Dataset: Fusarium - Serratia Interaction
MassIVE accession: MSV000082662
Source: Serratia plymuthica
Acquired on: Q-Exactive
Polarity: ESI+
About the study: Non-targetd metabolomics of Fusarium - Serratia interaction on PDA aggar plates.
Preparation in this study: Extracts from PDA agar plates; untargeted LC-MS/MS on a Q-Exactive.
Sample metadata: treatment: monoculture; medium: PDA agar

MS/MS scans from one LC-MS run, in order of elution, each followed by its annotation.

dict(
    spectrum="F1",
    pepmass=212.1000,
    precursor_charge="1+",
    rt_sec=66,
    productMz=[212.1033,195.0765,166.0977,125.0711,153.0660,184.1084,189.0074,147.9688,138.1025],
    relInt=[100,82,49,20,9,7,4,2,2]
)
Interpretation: No annotation.

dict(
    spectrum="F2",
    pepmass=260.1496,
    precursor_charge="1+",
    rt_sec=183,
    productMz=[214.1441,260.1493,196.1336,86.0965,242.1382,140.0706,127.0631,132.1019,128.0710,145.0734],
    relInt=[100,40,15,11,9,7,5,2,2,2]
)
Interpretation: Assigned ions: 242.1382 C12H20NO4+, 214.1441 C11H20NO3+, 196.1336 C11H18NO2+, 86.0965 C5H12N+. Likely formula C12H21NO5 ([M+H]+, ion C12H22NO5+). Class: Carboxylic acids and derivatives.

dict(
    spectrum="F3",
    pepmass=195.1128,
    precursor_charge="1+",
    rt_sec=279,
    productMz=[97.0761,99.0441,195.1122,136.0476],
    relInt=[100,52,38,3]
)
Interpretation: Assigned ions: 99.0441 C5H7O2+, 97.0761 C5H9N2+. Likely formula C10H14N2O2 ([M+H]+, ion C10H15N2O2+).

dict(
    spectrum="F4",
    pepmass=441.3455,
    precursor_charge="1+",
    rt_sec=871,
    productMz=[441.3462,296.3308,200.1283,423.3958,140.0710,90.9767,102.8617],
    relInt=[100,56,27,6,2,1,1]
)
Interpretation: No confident match or formula.

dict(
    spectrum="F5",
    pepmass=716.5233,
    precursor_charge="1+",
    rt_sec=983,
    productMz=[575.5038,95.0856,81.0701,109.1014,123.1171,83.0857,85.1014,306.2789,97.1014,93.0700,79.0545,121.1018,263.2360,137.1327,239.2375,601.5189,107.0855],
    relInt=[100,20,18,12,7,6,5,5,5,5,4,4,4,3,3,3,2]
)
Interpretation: Fragments: 575.5038 C37H67O4+, 109.1014 C8H13+, 95.0856 C7H11+, 81.0701 C6H9+. phosphatidylethanolamine; PE 34:2; C39H74NO8P; [M+H]+.

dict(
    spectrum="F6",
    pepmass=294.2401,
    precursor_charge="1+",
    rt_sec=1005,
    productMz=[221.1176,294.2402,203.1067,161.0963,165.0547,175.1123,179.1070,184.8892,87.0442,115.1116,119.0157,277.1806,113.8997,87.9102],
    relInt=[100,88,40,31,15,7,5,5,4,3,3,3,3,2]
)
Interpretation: No confident match or formula.

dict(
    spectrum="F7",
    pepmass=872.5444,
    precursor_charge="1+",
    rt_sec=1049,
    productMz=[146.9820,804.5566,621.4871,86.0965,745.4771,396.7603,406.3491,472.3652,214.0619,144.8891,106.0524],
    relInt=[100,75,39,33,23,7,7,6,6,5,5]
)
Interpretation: No annotation.
